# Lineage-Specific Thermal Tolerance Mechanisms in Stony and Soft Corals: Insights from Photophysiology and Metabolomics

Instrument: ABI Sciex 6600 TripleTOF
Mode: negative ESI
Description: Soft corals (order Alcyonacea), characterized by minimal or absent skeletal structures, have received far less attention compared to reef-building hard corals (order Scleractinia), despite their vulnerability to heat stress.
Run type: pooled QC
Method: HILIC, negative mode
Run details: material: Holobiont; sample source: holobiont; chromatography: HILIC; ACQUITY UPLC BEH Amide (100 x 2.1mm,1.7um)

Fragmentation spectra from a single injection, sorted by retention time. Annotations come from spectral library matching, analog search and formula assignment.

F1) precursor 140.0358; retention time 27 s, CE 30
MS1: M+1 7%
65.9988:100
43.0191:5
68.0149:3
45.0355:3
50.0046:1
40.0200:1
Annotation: Ion formula C6H6NO3-; adduct and structure open. (p = 0.99)

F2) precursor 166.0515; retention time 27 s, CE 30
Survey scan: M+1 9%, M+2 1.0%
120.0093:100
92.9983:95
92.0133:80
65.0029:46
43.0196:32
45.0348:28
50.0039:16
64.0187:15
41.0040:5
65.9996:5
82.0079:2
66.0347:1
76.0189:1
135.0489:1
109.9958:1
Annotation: Ion formula C8H8NO3-; adduct and structure open. (p = 0.99)

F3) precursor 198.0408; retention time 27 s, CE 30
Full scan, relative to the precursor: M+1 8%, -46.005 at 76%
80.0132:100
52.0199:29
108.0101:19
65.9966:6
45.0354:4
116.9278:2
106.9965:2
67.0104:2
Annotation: Peaks explained: 80.0132 C4H2NO-, 52.0199 C3H2N-. Ion formula C8H8NO5-; adduct and structure open. (p = 0.97)

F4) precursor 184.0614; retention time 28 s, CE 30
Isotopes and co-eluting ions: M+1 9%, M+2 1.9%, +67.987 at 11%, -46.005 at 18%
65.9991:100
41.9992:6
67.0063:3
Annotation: Ion formula C8H10NO4-; adduct and structure open. (p = 0.98)

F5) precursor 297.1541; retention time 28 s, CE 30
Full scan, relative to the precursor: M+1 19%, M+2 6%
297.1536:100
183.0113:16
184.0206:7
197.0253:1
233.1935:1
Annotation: Likely formula C16H26O3S ([M-H]-, ion C16H25O3S-). (p = 0.99).
Candidates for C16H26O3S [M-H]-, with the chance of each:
4-decan-3-ylbenzenesulfonic acid, CCCCCCCC(CC)c1ccc(S(=O)(=O)O)cc1 (0.19)
4-decan-2-ylbenzenesulfonic acid, CCCCCCCCC(C)c1ccc(S(=O)(=O)O)cc1 (0.07)
4-decylbenzenesulfonic acid, CCCCCCCCCCc1ccc(S(=O)(=O)O)cc1 (0.05)
4-decan-5-ylbenzenesulfonic acid, CCCCCC(CCCC)c1ccc(S(=O)(=O)O)cc1 (0.04)
C10-LAS, CCCCCCC(CCC)c1ccc(S(=O)(=O)O)cc1 (0.04)
other (0.61)

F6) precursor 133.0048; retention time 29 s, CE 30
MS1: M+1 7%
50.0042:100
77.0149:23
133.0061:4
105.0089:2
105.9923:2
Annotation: Likely formula C6H2N2O2 ([M-H]-, ion C6HN2O2-). (p = 0.96)

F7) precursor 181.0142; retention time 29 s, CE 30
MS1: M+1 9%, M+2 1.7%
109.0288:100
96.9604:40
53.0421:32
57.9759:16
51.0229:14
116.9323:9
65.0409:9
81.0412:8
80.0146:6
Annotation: Fragment formulas: 109.0288 C6H5O2-, 65.0409 C5H5-, 51.0229 C4H3-. Likely formula C8H6O5 ([M-H]-, ion C8H5O5-). (p = 0.97)

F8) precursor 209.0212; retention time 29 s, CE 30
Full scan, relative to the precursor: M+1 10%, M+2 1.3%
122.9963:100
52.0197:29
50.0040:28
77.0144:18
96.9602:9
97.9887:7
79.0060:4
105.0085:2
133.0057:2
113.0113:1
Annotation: Best formula C8H6N2O5 as [M-H]-; not identified further.

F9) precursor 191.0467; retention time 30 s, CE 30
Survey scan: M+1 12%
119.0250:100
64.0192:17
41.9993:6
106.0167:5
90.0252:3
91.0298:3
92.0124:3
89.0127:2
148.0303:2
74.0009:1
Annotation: Ion formula C9H7N2O3-; adduct and structure open. Class: Pyridines and derivatives. (p = 1.00)

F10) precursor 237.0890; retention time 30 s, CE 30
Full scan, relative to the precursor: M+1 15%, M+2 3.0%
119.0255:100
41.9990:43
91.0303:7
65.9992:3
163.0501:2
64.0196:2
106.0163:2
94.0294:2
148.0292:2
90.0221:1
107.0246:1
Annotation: Likely formula C11H14N2O4 ([M-H]-, ion C11H13N2O4-). (p = 0.97)

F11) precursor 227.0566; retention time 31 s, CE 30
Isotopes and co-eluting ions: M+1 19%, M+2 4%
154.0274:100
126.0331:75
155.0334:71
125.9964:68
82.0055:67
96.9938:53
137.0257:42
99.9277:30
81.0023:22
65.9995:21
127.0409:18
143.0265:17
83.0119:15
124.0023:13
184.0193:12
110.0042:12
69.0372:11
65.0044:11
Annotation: Ion formula C10H11O6-; adduct and structure open. (p = 0.99)

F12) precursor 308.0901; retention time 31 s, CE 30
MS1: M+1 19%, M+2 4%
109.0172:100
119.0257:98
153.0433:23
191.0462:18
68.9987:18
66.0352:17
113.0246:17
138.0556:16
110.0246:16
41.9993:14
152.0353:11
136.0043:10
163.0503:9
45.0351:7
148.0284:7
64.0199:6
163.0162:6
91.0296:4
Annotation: Assigned ions: 191.0462 C9H7N2O3-, 68.9987 C3HO2-, 66.0352 C4H4N-. Likely formula C13H15N3O6 ([M-H]-, ion C13H14N3O6-). (p = 0.91)

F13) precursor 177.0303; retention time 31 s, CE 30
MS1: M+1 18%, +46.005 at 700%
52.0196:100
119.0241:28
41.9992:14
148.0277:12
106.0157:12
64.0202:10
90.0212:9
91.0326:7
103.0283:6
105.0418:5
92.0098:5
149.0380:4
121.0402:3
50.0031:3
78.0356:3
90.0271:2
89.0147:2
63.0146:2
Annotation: Fragments: 64.0202 C4H2N-, 52.0196 C3H2N-, 41.9992 CNO-. Likely formula C8H6N2O3 ([M-H]-, ion C8H5N2O3-). (p = 0.83)

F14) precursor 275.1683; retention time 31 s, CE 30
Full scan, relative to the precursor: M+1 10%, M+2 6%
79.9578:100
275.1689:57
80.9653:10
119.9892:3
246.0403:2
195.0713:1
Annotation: Likely formula C14H28O3S ([M-H]-, ion C14H27O3S-). Class: Organic sulfonic acids and derivatives. (p = 1.00).
Candidates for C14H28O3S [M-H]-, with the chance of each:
tetradec-1-ene-1-sulfonic acid, CCCCCCCCCCCCC=CS(=O)(=O)O (0.44)
other (0.56)

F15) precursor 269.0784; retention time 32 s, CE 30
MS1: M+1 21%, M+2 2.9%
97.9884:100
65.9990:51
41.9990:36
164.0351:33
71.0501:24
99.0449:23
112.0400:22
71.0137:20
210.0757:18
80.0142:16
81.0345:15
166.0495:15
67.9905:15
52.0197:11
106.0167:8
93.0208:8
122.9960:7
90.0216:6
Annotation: Fragment formulas: 164.0351 C8H6NO3-, 99.0449 C5H7O2-, 97.9884 C3NO3-, 71.0501 C4H7O-, 65.9990 C3NO-, 41.9990 CNO-. Likely formula C11H14N2O6 ([M-H]-, ion C11H13N2O6-). (p = 0.96)

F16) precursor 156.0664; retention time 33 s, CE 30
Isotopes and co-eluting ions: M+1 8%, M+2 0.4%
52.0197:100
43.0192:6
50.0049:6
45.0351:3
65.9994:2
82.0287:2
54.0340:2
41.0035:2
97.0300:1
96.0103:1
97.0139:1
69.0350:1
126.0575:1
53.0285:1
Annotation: Ion formula C7H10NO3-; adduct and structure open. (p = 0.99)

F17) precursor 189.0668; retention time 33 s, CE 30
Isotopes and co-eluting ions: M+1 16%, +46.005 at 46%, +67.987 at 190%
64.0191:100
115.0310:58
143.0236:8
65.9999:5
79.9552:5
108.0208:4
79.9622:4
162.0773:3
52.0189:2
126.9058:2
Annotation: Ion formula probably C10H9N2O2-. (p = 0.78)

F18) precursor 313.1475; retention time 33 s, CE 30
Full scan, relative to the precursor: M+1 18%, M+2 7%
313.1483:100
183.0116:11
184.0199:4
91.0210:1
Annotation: Assigned ions: 183.0116 C8H7O3S-, 91.0210 C3H7OS-. Likely formula C16H26O4S ([M-H]-, ion C16H25O4S-). Class: Benzene and substituted derivatives. (p = 0.98)

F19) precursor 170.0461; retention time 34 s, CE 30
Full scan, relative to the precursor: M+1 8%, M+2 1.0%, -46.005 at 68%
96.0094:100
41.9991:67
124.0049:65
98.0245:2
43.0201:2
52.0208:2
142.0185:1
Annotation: Ion formula C7H8NO4-; adduct and structure open. (p = 0.99)

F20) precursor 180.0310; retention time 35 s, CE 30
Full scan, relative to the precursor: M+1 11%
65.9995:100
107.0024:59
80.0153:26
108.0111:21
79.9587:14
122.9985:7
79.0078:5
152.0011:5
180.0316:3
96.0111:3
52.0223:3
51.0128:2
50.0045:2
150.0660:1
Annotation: Likely formula C8H7NO4 ([M-H]-, ion C8H6NO4-). (p = 0.98)

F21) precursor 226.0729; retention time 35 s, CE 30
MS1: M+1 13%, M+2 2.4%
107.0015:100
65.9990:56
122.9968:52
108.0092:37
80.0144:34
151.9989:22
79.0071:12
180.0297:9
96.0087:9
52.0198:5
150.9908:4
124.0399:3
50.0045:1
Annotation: Likely formula C10H13NO5 ([M-H]-, ion C10H12NO5-). Class: Pyrroles. (p = 0.99).
Candidates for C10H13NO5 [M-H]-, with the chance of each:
diethyl 3-hydroxy-1H-pyrrole-2,5-dicarboxylate, CCOC(=O)c1cc(O)c(C(=O)OCC)[nH]1 (0.09)
diethyl 3-hydroxy-1H-pyrrole-2,4-dicarboxylate, CCOC(=O)c1c[nH]c(C(=O)OCC)c1O (0.06)
other (0.85)

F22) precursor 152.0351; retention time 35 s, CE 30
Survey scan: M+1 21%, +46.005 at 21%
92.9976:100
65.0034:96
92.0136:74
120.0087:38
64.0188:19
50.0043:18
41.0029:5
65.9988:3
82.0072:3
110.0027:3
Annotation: Peaks explained: 65.0034 C4HO-, 64.0188 C4H2N-. Ion formula C7H6NO3-; adduct and structure open. (p = 1.00)

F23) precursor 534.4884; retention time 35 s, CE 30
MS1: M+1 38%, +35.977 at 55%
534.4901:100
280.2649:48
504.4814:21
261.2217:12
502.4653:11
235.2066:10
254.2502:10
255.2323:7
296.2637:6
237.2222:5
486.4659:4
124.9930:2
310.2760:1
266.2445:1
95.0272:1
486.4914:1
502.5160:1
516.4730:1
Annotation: Ion formula C34H64NO3-; adduct and structure open. Class: Sphingolipids. (p = 1.00)

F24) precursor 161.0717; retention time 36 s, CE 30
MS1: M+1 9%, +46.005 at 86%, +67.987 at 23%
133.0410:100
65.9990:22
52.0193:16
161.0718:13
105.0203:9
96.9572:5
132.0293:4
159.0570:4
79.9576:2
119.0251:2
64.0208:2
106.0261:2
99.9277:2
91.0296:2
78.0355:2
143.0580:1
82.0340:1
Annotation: Ion formula C9H9N2O-; adduct and structure open. (p = 0.99)

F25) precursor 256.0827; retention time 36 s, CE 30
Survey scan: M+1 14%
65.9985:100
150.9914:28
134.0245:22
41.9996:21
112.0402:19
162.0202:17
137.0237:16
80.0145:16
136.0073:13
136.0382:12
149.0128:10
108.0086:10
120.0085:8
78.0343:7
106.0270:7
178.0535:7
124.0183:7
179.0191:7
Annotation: Likely formula C11H15NO6 ([M-H]-, ion C11H14NO6-). (p = 0.77)

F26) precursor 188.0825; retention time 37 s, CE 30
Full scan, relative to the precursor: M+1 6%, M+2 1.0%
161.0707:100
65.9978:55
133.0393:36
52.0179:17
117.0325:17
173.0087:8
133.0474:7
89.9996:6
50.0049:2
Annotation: Fragment formulas: 161.0707 C9H9N2O-, 133.0393 C7H5N2O-, 65.9978 C3NO-, 52.0179 C3H2N-. Ion formula probably C10H10N3O-. (p = 0.71)

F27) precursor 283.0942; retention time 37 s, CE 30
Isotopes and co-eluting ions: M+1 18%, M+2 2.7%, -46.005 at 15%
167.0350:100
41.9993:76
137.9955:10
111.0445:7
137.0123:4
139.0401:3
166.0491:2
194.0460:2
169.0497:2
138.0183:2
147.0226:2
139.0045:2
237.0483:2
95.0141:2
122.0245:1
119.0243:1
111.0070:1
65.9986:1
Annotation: Ion formula C12H15N2O6-; adduct and structure open. This ion alone may not settle the call. (p = 0.92)

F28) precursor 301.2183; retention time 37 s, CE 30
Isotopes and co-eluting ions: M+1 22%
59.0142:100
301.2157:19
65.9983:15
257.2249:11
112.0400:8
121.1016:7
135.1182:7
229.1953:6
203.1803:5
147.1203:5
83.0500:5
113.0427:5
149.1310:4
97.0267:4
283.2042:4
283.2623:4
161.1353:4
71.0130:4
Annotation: Ion formula C20H29O2-; adduct and structure open. Class: Fatty Acyls. Possibly formed in the source. (p = 1.00)

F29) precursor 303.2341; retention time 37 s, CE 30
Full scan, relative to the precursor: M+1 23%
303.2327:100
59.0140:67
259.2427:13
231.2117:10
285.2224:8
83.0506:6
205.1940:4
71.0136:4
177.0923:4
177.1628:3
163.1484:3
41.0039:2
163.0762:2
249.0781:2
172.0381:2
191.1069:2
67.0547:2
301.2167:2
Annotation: C20H32O2, [M-H]-: FA 20:4 or an isomer (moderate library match). Belongs to fatty acid.
